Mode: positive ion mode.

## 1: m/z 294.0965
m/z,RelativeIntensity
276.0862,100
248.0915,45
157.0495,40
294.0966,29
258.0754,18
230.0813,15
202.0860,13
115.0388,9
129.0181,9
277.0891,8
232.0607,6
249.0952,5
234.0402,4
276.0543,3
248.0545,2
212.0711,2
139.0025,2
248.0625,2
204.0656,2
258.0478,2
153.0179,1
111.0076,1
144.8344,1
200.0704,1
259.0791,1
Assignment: Likely formula C14H15NO6 ([M+H]+, ion C14H16NO6+). Confidence 0.85. RT 2.7 min.
Peak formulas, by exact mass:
- 115.0388 C5H7O3+ (loss of C9H9NO3)
- 129.0181 C5H5O4+ (loss of C9H11NO2)
- 157.0495 C7H9O4+ (loss of C7H7NO2)
- 202.0860 C12H12NO2+ (loss of C2H4O4)
- 230.0813 C13H12NO3+ (loss of CH2O2 + H2O)
- 232.0607 C12H10NO4+ (loss of C2H6O2)
- 234.0402 C11H8NO5+ (loss of C3H8O)
- 248.0915 C13H14NO4+ (loss of CH2O2)
- 258.0754 C14H12NO4+ (loss of 2 H2O)
- 276.0862 C14H14NO5+ (loss of H2O)
- 294.0966 precursor

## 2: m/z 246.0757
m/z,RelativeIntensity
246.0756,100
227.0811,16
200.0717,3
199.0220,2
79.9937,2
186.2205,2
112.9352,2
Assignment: Unassigned. RT 2.7 min.

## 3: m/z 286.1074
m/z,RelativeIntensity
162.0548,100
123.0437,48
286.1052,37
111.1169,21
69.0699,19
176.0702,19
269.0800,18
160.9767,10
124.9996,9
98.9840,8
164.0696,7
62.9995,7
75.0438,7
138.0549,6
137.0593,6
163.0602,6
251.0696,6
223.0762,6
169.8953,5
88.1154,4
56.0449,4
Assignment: Ion formula C16H16NO4+; adduct and structure open. Confidence 0.98. RT 2.9 min.
Peak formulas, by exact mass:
- 69.0699 C5H9+
- 75.0438 C3H7O2+
- 123.0437 C7H7O2+ (loss of C9H9NO2)
- 137.0593 C8H9O2+ (loss of C8H7NO2)
- 138.0549 C7H8NO2+ (loss of C9H8O2)
- 162.0548 C9H8NO2+ (loss of C7H8O2)
- 164.0696 C9H10NO2+ (loss of C7H6O2)
- 176.0702 C10H10NO2+ (loss of C6H6O2)
- 223.0762 C15H11O2+ (loss of CH5NO2)
- 251.0696 C16H11O3+ (loss of H2O + NH3)
- 269.0800 C16H13O4+ (loss of NH3)
- 286.1052 precursor

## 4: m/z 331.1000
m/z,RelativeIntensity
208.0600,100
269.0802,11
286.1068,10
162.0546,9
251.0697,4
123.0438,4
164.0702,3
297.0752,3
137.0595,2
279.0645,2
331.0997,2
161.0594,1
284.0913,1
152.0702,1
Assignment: No confident match or formula. RT 2.9 min.

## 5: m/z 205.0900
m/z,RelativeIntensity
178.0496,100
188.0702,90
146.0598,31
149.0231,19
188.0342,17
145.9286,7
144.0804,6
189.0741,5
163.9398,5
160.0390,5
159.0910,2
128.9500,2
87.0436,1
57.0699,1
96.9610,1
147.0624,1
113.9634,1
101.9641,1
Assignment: Unknown. RT 2.9 min.

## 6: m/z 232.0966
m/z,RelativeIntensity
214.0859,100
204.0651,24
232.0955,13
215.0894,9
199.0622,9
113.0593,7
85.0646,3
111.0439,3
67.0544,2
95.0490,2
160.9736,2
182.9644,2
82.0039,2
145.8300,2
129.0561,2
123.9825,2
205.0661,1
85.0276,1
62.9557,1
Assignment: Likely formula C13H13NO3 ([M+H]+, ion C13H14NO3+). Confidence 0.73. RT 2.9 min.
Peak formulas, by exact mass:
- 113.0593 C6H9O2+ (loss of C7H5NO)
- 204.0651 C11H10NO3+ (loss of C2H4)
- 214.0859 C13H12NO2+ (loss of H2O)
- 232.0955 precursor

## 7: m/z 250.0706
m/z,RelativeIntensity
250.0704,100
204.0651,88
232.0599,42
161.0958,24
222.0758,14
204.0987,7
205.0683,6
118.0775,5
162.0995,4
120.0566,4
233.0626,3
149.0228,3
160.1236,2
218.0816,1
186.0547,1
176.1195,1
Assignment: Likely formula C12H11NO5 ([M+H]+, ion C12H12NO5+). Confidence 0.87. RT 3.0 min.
Peak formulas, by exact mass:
- 204.0651 C11H10NO3+ (loss of CH2O2)
- 222.0758 C11H12NO4+ (loss of CO)
- 232.0599 C12H10NO4+ (loss of H2O)
- 250.0704 precursor

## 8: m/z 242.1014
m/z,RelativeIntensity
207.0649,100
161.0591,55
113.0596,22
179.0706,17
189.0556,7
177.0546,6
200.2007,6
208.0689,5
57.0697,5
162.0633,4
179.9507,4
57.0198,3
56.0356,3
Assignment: Likely formula C11H12O5 ([M+NH4]+, ion C11H16NO5+). Confidence 0.96. RT 3.0 min.
Peak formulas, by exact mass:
- 57.0697 C4H9+ (loss of C7H7NO5)
- 113.0596 C6H9O2+ (loss of C5H7NO3)
- 161.0591 C10H9O2+ (loss of CH7NO3)
- 177.0546 C10H9O3+ (loss of CH7NO2)
- 179.0706 C10H11O3+ (loss of CH5NO2)
- 207.0649 C11H11O4+ (loss of H2O + NH3)
Chance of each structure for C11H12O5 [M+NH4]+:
- 5-(3,4-dihydroxyphenyl)-4-oxopentanoic acid, O=C(O)CCC(=O)Cc1ccc(O)c(O)c1 (0.13)
- O=C1CCC(Cc2cc(O)c(O)c(O)c2)O1 (0.04)
- something else (0.83)

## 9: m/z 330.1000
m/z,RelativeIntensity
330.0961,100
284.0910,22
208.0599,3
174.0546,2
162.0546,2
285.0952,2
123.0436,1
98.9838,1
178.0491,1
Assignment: No annotation. RT 3.0 min.

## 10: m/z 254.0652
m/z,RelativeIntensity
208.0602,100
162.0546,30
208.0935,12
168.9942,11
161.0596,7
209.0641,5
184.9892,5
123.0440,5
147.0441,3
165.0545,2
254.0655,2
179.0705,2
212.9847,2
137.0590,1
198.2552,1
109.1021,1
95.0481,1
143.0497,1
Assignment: Likely formula C11H11NO6 ([M+H]+, ion C11H12NO6+). Class: Carboxylic acids and derivatives. Confidence 0.97. RT 3.0 min.
Peak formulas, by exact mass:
- 123.0440 C7H7O2+ (loss of C4H5NO4)
- 161.0596 C10H9O2+ (loss of CH3NO4)
- 162.0546 C9H8NO2+ (loss of C2H4O4)
- 208.0602 C10H10NO4+ (loss of CH2O2)
- 254.0655 precursor
Chance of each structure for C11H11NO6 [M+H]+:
- 3-(4-hydroxyphenyl)-2-(oxaloamino)propanoic acid, O=C(O)C(=O)NC(Cc1ccc(O)cc1)C(=O)O (in silico) (0.16)
- something else (0.84)

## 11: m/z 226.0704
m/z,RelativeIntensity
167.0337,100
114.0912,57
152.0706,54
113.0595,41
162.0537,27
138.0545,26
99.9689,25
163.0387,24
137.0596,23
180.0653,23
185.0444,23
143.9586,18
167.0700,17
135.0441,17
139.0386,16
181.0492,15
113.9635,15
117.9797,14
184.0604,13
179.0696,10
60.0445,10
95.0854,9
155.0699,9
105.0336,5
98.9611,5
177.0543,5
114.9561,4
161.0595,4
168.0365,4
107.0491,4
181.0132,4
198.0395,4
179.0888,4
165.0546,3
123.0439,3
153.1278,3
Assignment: Likely formula C10H11NO5 ([M+H]+, ion C10H12NO5+). Class: Carboxylic acids and derivatives. Confidence 0.98. RT 3.0 min.
Peak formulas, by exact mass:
- 60.0445 C2H6NO+ (loss of C8H6O4)
- 95.0854 C7H11+ (loss of C3HNO5)
- 105.0336 C7H5O+ (loss of C3H7NO4)
- 113.0595 C6H9O2+ (loss of C4H3NO3)
- 135.0441 C8H7O2+ (loss of C2H5NO3)
- 137.0596 C8H9O2+ (loss of C2H3NO3)
- 138.0545 C7H8NO2+ (loss of C3H4O3)
- 139.0386 C7H7O3+ (loss of C3H5NO2)
- 152.0706 C8H10NO2+ (loss of C2H2O3)
- 155.0699 C8H11O3+ (loss of C2HNO2)
- 163.0387 C9H7O3+ (loss of CH5NO2)
- 167.0337 C8H7O4+ (loss of C2H5NO)
- 167.0700 C9H11O3+ (loss of CHNO2)
- 180.0653 C9H10NO3+ (loss of CH2O2)
- 181.0492 C9H9O4+ (loss of CH3NO)
- 184.0604 C8H10NO4+ (loss of C2H2O)
- 185.0444 C8H9O5+ (loss of C2H3N)

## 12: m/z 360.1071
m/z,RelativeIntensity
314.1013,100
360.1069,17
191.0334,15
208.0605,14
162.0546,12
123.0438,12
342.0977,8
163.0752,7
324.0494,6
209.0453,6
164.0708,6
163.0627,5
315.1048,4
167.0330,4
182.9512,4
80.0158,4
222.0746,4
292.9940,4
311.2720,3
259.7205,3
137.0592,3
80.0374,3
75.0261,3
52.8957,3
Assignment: Tentative composition C18H18NO7+. Confidence 0.87. RT 3.1 min.
Peak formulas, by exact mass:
- 123.0438 C7H7O2+
- 162.0546 C9H8NO2+ (loss of C9H10O5)
- 163.0752 C10H11O2+ (loss of C8H7NO5)
- 164.0708 C9H10NO2+ (loss of C9H8O5)
- 167.0330 C8H7O4+ (loss of C10H11NO3)
- 191.0334 C10H7O4+ (loss of C8H11NO3)
- 208.0605 C10H10NO4+ (loss of C8H8O3)
- 209.0453 C10H9O5+ (loss of C8H9NO2)
- 314.1013 C17H16NO5+ (loss of CH2O2)
- 342.0977 C18H16NO6+ (loss of H2O)
- 360.1069 precursor
Chance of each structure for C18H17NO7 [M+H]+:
- O=CN1C(C(=O)O)Cc2cc(O)c(O)cc2C1Cc1ccc(O)c(O)c1 (0.12)
- COc1cc2c(c(OC)c1)C(O)(c1cc3c(cc1O)OCCO3)C(=O)N2 (0.06)
- COc1ccc(C(=Cc2cc(OC)c(OC)cc2[N+](=O)[O-])C(=O)O)cc1 (0.03)
- something else (0.79)

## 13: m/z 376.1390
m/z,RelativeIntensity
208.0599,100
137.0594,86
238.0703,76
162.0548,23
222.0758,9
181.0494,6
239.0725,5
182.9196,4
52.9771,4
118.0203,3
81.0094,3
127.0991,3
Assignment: Ion formula C19H22NO7+; adduct and structure open. Confidence 0.99. RT 3.1 min.
Peak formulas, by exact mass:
- 137.0594 C8H9O2+
- 162.0548 C9H8NO2+
- 181.0494 C9H9O4+ (loss of C10H13NO3)
- 208.0599 C10H10NO4+ (loss of C9H12O3)
- 222.0758 C11H12NO4+ (loss of C8H10O3)
- 238.0703 C11H12NO5+ (loss of C8H10O2)

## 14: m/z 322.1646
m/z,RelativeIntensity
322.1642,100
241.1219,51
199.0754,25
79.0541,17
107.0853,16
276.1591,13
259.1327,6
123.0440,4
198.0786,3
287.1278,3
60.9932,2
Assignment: Ion formula C17H24NO5+; adduct and structure open. Confidence 0.92. RT 3.1 min.
Peak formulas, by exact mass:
- 79.0541 C6H7+
- 107.0853 C8H11+
- 123.0440 C7H7O2+ (loss of C10H17NO3)
- 241.1219 C16H17O2+ (loss of CH7NO3)
- 259.1327 C16H19O3+ (loss of CH5NO2)
- 276.1591 C16H22NO3+ (loss of CH2O2)
- 287.1278 C17H19O4+ (loss of H2O + NH3)
- 322.1642 precursor

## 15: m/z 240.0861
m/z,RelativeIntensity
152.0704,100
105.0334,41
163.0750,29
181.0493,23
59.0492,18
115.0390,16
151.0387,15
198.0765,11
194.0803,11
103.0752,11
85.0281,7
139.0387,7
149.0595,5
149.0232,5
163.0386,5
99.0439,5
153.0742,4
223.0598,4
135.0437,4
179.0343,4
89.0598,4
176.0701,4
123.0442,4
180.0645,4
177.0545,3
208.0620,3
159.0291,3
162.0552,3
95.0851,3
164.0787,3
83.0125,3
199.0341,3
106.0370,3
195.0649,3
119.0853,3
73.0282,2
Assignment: C11H14NO5+ fits the precursor and fragments; [M+H]+ of C11H13NO5. Structure not assigned. RT 3.1 min.
Peak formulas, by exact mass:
- 59.0492 C3H7O+ (loss of C8H7NO4)
- 85.0281 C4H5O2+ (loss of C7H9NO3)
- 99.0439 C5H7O2+ (loss of C6H7NO3)
- 103.0752 C5H11O2+ (loss of C6H3NO3)
- 105.0334 C7H5O+ (loss of C4H9NO4)
- 115.0390 C5H7O3+ (loss of C6H7NO2)
- 135.0437 C8H7O2+ (loss of C3H7NO3)
- 139.0387 C7H7O3+ (loss of C4H7NO2)
- 149.0232 C8H5O3+ (loss of C3H9NO2)
- 149.0595 C9H9O2+ (loss of C2H5NO3)
- 151.0387 C8H7O3+ (loss of C3H7NO2)
- 152.0704 C8H10NO2+ (loss of C3H4O3)
- 163.0386 C9H7O3+ (loss of C2H7NO2)
- 163.0750 C10H11O2+ (loss of CH3NO3)
- 179.0343 C9H7O4+ (loss of C2H7NO)
- 181.0493 C9H9O4+ (loss of C2H5NO)
- 194.0803 C10H12NO3+ (loss of CH2O2)
- 198.0765 C9H12NO4+ (loss of C2H2O)
- 223.0598 C11H11O5+ (loss of NH3)

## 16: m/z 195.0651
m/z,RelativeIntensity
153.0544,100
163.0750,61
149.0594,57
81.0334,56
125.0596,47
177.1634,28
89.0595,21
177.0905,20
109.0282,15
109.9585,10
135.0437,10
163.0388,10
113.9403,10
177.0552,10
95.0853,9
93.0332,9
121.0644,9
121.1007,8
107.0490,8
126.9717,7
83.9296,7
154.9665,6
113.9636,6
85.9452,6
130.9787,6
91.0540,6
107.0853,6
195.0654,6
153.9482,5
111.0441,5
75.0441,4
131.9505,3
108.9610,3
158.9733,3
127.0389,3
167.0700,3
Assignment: Likely formula C10H10O4 ([M+H]+, ion C10H11O4+). Confidence 0.78. RT 3.1 min.
Peak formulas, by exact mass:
- 75.0441 C3H7O2+ (loss of C7H4O2)
- 81.0334 C5H5O+ (loss of C5H6O3)
- 91.0540 C7H7+ (loss of C3H4O4)
- 93.0332 C6H5O+ (loss of C4H6O3)
- 95.0853 C7H11+ (loss of C3O4)
- 107.0490 C7H7O+ (loss of C3H4O3)
- 107.0853 C8H11+ (loss of C2O4)
- 109.0282 C6H5O2+ (loss of C4H6O2)
- 111.0441 C6H7O2+ (loss of C4H4O2)
- 121.0644 C8H9O+ (loss of C2H2O3)
- 125.0596 C7H9O2+ (loss of C3H2O2)
- 135.0437 C8H7O2+ (loss of C2H4O2)
- 149.0594 C9H9O2+ (loss of CH2O2)
- 153.0544 C8H9O3+ (loss of C2H2O)
- 163.0388 C9H7O3+ (loss of CH4O)
- 177.0552 C10H9O3+ (loss of H2O)
- 195.0654 precursor

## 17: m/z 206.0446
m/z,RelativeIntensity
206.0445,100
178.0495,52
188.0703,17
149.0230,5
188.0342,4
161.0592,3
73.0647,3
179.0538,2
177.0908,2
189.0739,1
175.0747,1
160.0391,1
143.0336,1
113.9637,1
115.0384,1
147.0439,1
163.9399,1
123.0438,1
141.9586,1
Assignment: Likely formula C10H7NO4 ([M+H]+, ion C10H8NO4+). Confidence 0.98. RT 3.1 min.
Peak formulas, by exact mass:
- 149.0230 C8H5O3+ (loss of C2H3NO)
- 178.0495 C9H8NO3+ (loss of CO)
- 188.0342 C10H6NO3+ (loss of H2O)
- 206.0445 precursor

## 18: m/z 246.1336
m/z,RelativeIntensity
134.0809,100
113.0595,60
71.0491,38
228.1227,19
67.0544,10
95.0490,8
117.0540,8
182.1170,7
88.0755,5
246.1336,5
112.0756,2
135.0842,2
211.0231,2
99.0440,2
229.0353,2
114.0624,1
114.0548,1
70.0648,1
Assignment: Likely formula C11H19NO5 ([M+H]+, ion C11H20NO5+). Confidence 0.97. RT 3.1 min.
Peak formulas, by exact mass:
- 67.0544 C5H7+ (loss of C6H13NO5)
- 71.0491 C4H7O+ (loss of C7H13NO4)
- 88.0755 C4H10NO+ (loss of C7H10O4)
- 95.0490 C6H7O+ (loss of C5H13NO4)
- 113.0595 C6H9O2+ (loss of C5H11NO3)
- 117.0540 C5H9O3+ (loss of C6H11NO2)
- 134.0809 C5H12NO3+ (loss of C6H8O2)
- 182.1170 C10H16NO2+ (loss of CH2O2 + H2O)
- 228.1227 C11H18NO4+ (loss of H2O)
- 246.1336 precursor
Chance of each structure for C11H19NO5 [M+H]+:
- CC(=CC(=O)NCCCC(O)C(=O)O)CCO (in silico) (0.16)
- something else (0.84)

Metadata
The study covers: Bacteria, Fungi
MS platform: Q Exactive Plus
Preparation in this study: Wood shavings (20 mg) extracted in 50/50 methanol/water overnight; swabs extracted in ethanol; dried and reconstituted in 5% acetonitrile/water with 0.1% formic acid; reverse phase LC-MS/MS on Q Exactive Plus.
Sample: extract: 50% methanol soak; method: reverse phase LC-MS/MS, Q Exactive Plus; material: wood shavings extract
Title: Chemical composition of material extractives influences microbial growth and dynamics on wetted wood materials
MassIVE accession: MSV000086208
